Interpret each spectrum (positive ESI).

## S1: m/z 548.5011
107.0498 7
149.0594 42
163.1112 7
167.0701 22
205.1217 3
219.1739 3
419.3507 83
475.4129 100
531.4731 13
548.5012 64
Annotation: Composition C35H66NO3+; not identified further. Estimated probability 1.00. RT = 8.2 min.
Peak assignments: 548.5012 C35H66NO3+ (precursor); 531.4731 C35H63O3+ (loss of NH3); 475.4129 C31H55O3+ (loss of C4H11N); 419.3507 C27H47O3+; 167.0701 C9H11O3+; 163.1112 C11H15O+; 149.0594 C9H9O2+; 107.0498 C7H7O+

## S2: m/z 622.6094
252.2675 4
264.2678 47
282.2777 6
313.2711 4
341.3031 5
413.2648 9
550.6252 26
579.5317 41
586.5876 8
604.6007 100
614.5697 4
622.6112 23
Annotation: Cer 18:1;O2/22:0, C40H79NO3, [M+H]+; ceramide by its class-specific fragments. RT = 8.5 min.
Peak assignments: 622.6112 C40H80NO3+ (precursor); 604.6007 C40H78NO2+ (loss of H2O); 586.5876 C40H76NO+ (loss of 2 H2O); 550.6252 C38H80N+ (loss of C2O3); 341.3031 C21H41O3+; 313.2711 C19H37O3+; 282.2777 C18H36NO+; 264.2678 C18H34N+; 252.2675 C17H34N+

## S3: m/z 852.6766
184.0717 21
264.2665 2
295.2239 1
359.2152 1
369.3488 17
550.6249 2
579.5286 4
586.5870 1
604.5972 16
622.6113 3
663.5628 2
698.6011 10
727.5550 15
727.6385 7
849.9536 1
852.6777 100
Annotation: Level 3: PC O-42:4 | C50H94NO7P | [M+H]+. RT = 8.5 min.
Peak assignments: 852.6777 C50H95NO7P+ (precursor); 663.5628 C38H80O6P+; 622.6113 C40H80NO3+; 604.5972 C40H78NO2+; 586.5870 C40H76NO+; 550.6249 C38H80N+; 369.3488 C27H45+; 295.2239 C18H31O3+; 264.2665 C18H34N+; 184.0717 C5H15NO4P+

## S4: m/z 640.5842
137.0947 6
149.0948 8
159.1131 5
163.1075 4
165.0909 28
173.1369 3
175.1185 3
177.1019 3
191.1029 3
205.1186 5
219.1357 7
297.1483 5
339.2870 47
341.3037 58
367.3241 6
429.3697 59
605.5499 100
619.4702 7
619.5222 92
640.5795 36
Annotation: Head-group and chain ions give diacylglycerol: DG 18:0_18:1, C39H74O5, [M+NH4]+. RT = 8.5 min.
Peak assignments: 640.5795 C39H78NO5+ (precursor); 605.5499 C39H73O4+ (loss of H2O + NH3); 341.3037 C21H41O3+; 339.2870 C21H39O3+; 219.1357 C14H19O2+; 165.0909 C10H13O2+; 149.0948 C10H13O+; 137.0947 C9H13O+

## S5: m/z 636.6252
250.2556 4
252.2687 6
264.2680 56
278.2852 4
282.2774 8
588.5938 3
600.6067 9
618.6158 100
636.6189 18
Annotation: Fragments are those of a ceramide. Mass fits Cer 18:1;O2/23:0, C41H81NO3, as [M+H]+. Double-bond positions are not determined. RT = 8.7 min.
Peak assignments: 618.6158 C41H80NO2+ (loss of H2O); 600.6067 C41H78NO+ (loss of 2 H2O); 282.2774 C18H36NO+; 278.2852 C19H36N+; 264.2680 C18H34N+; 252.2687 C17H34N+

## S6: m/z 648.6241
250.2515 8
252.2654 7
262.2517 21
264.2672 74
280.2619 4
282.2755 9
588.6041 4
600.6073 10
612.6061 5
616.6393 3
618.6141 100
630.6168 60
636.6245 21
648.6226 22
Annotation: ceramide; Cer 18:1;O2/24:1; C42H81NO3; [M+H]+. RT = 8.7 min.
Peak assignments: 648.6226 C42H82NO3+ (precursor); 630.6168 C42H80NO2+ (loss of H2O); 618.6141 C41H80NO2+ (loss of CH2O); 612.6061 C42H78NO+ (loss of 2 H2O); 600.6073 C41H78NO+ (loss of CH4O2); 588.6041 C40H78NO+ (loss of C2H4O2); 280.2619 C18H34NO+; 264.2672 C18H34N+; 262.2517 C18H32N+; 250.2515 C17H32N+

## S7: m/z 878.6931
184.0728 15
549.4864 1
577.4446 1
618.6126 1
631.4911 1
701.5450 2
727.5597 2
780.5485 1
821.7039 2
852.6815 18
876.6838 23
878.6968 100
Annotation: [M+H]+ of PC O-44:5, C52H96NO7P (rule-based lipid annotation). Only the total of carbons and double bonds is known. RT = 8.7 min.
Peak assignments: 878.6968 C52H97NO7P+ (precursor); 852.6815 C50H95NO7P+ (loss of C2H2); 727.5597 C42H80O7P+; 701.5450 C40H78O7P+; 549.4864 C35H65O4+; 184.0728 C5H15NO4P+

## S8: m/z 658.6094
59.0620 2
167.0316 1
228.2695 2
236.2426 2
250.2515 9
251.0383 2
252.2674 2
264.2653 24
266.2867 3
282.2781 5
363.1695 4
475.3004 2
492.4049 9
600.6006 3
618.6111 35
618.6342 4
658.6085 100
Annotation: C41H81NNaO3+; most likely C41H81NO3 as [M+Na]+. No structure assigned. Estimated probability 0.92. RT = 8.8 min.
Peak assignments: 658.6085 C41H81NNaO3+ (precursor); 600.6006 C39H79NNaO+ (loss of C2H2O2); 282.2781 C18H36NO+; 264.2653 C16H35NNa+; 252.2674 C17H34N+; 228.2695 C15H34N+

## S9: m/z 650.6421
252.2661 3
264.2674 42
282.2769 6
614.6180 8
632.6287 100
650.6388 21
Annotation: Head-group and chain ions give ceramide: Cer 18:1;O2/24:0, C42H83NO3, [M+H]+. RT = 8.9 min.
Peak assignments: 650.6388 C42H84NO3+ (precursor); 632.6287 C42H82NO2+ (loss of H2O); 614.6180 C42H80NO+ (loss of 2 H2O); 282.2769 C18H36NO+; 264.2674 C18H34N+

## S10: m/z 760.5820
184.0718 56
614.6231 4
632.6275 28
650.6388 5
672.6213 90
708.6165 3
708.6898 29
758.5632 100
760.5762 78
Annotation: [M+H]+ of PC 34:1, C42H82NO8P (rule-based lipid annotation). Sum composition; the individual chains are not resolved. RT = 8.9 min.
Peak assignments: 760.5762 C42H83NO8P+ (precursor); 184.0718 C5H15NO4P+

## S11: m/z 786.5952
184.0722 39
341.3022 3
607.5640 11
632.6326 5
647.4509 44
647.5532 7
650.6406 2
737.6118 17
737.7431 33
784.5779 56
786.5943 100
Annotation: Level 3: PC 36:2 | C44H84NO8P | [M+H]+. RT = 9.0 min.
Peak assignments: 786.5943 C44H85NO8P+ (precursor); 650.6406 C42H84NO3+; 647.5532 C41H76O3P+; 632.6326 C42H82NO2+; 607.5640 C39H75O4+; 341.3022 C21H41O3+; 184.0722 C5H15NO4P+

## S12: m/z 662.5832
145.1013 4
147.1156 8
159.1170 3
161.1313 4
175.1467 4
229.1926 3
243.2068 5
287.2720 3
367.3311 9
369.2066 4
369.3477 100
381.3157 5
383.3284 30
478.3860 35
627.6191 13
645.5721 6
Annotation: cholesteryl ester; CE 18:4; C45H72O2; [M+NH4]+. RT = 9.1 min.
Peak assignments: 383.3284 C27H43O+; 381.3157 C27H41O+; 147.1156 C11H15+

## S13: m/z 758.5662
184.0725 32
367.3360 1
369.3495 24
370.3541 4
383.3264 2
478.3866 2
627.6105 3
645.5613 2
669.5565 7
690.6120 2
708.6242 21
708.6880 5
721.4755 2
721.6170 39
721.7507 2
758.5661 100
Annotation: Fragments are those of a phosphatidylcholine. Mass fits PC 34:2, C42H80NO8P, as [M+H]+. RT = 9.1 min.
Peak assignments: 758.5661 C42H81NO8P+ (precursor); 669.5565 C40H78O5P+ (loss of C2H3NO3); 478.3866 C29H52NO4+; 369.3495 C27H45+; 184.0725 C5H15NO4P+

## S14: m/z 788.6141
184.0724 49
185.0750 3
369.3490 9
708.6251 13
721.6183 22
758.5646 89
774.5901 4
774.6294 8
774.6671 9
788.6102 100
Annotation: [M+H]+ of PC 36:1, C44H86NO8P (rule-based lipid annotation). RT = 9.1 min.
Peak assignments: 788.6102 C44H87NO8P+ (precursor); 758.5646 C42H81NO8P+ (loss of C2H6); 369.3490 C27H45+; 184.0724 C5H15NO4P+

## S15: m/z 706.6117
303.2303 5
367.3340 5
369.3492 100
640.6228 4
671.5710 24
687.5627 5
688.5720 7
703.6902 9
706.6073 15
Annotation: Lipid CE 20:4;O (C47H76O3, [M+NH4]+); chains and positions are not fixed. Estimated probability 0.97. RT = 9.3 min.
Peak assignments: 706.6073 C47H80NO3+ (precursor); 671.5710 C47H75O2+ (loss of H2O + NH3); 369.3492 C27H45+; 367.3340 C27H43+; 303.2303 C20H31O2+

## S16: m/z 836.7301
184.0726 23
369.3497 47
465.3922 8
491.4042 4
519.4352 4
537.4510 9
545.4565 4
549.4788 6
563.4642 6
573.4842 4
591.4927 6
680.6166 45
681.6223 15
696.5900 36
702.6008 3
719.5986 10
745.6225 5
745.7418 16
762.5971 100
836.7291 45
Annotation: Unassigned. RT = 9.3 min

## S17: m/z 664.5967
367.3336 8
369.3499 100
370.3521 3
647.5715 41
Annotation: cholesteryl ester; CE 18:3; C45H74O2; [M+NH4]+. RT = 9.4 min.
Peak assignments: 647.5715 C45H75O2+ (loss of NH3); 369.3499 C27H45+; 367.3336 C27H43+

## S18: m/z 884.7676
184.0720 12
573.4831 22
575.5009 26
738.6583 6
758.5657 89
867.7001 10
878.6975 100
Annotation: [M+NH4]+ of TG 53:5, C56H98O6 (rule-based lipid annotation). RT = 9.6 min.
Peak assignments: 738.6583 C45H88NO6+; 575.5009 C37H67O4+; 573.4831 C37H65O4+

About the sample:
Species: Homo sapiens
Study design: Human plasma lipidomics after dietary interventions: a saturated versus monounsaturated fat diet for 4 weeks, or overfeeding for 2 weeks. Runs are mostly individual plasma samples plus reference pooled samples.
Sample: material: plasma
Title: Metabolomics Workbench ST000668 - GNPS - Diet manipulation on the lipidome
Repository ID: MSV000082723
